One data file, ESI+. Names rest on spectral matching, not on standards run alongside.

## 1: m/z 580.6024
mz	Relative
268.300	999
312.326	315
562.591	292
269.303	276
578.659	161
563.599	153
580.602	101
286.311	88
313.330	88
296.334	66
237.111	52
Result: Likely formula C38H77NO2 ([M+H]+, ion C38H78NO2+). Estimated probability 0.94. RT = 11.6 min.
Fragment ions: 268.300 C18H38N+; 286.311 C18H40NO+; 312.326 C20H42NO+; 562.591 C38H76NO+ loss of H2O; 580.602 precursor

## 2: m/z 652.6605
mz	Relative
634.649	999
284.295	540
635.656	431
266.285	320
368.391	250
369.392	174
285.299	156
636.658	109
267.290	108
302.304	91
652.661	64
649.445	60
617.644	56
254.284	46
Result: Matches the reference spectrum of Cer 42:0;O2: C42H85NO3, ion [M+H]+. (ceramide). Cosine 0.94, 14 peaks. RT = 10.3 min.
Fragment ions: 254.284 C17H36N+; 266.285 C18H36N+; 284.295 C18H38NO+; 302.304 C18H40NO2+; 634.649 C42H84NO2+ loss of H2O; 652.661 precursor

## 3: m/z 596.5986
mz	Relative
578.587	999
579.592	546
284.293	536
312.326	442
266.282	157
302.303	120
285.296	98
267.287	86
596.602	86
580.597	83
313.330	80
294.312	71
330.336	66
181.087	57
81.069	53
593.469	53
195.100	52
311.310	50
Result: [M+H]+ of C38H77NO3. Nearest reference: Cer 38:0;O2; the fit is partial. (ceramide). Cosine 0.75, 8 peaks. RT = 10.5 min.
Fragment ions: 266.282 C18H36N+; 284.293 C18H38NO+; 294.312 C20H40N+; 302.303 C18H40NO2+; 312.326 C20H42NO+; 330.336 C20H44NO2+; 578.587 C38H76NO2+ loss of H2O; 596.602 precursor

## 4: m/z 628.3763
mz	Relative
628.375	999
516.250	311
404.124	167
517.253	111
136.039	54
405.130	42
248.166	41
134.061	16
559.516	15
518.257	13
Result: C38H49N3O5, [M+H]+: Bemotrizinol or an isomer (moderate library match). CCCCC(CC)COc1ccc(-c2nc(-c3ccc(OC)cc3)nc(-c3ccc(OCC(CC)CCCC)cc3O)n2)c(O)c1. Compound class: Benzenoids > Phenol ethers. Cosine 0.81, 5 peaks. RT = 11.5 min.
Fragment ions: 134.061 C8H8NO+; 136.039 C7H6NO2+; 404.124 C22H18N3O5+; 516.250 C30H34N3O5+ loss of C8H16; 628.375 precursor

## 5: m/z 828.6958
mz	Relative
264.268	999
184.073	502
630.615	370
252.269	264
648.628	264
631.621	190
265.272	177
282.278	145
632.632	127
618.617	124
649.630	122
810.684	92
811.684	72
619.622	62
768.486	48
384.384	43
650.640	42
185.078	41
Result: Tentative: HexCer 42:1;O3 (C48H93NO9, [M+H]+). Class: hexosylceramide. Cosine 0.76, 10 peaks. RT = 9.9 min.
Fragment ions: 252.269 C17H34N+; 264.268 C18H34N+; 282.278 C18H36NO+; 618.617 C41H80NO2+; 630.615 C42H80NO2+ loss of C6H14O7; 632.632 C42H82NO2+ loss of C6H12O7; 648.628 C42H82NO3+ loss of C6H12O6; 810.684 C48H92NO8+ loss of H2O

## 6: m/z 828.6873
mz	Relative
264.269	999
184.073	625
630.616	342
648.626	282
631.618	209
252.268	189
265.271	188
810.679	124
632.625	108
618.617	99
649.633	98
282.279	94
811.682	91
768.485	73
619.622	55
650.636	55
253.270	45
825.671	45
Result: Tentative: HexCer 42:1;O3 (C48H93NO9, [M+H]+). Belongs to hexosylceramide. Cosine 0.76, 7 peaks. RT = 9.9 min.
Fragment ions: 252.268 C17H34N+; 264.269 C18H34N+; 618.617 C41H80NO2+; 630.616 C42H80NO2+ loss of C6H14O7

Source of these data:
Sample origin: Homo sapiens
Instrument: maXis
Preparation in this study: Saliva extracted with standard methanol extraction; C18 reversed-phase UHPLC, Bruker maXis Impact, positive mode LC-MS/MS, 12 min gradient.
Study design: Saliva from ten healthy volunteers was collected at nine time points over a day, with some time points taken before and after tooth brushing. The study profiles saliva metabolite variation over time and with brushing.
Time: time point 7
Treatment: before tooth brushing
Extract: methanol
Material: saliva
Data set: SEED - Saliva Metabolomics
MassIVE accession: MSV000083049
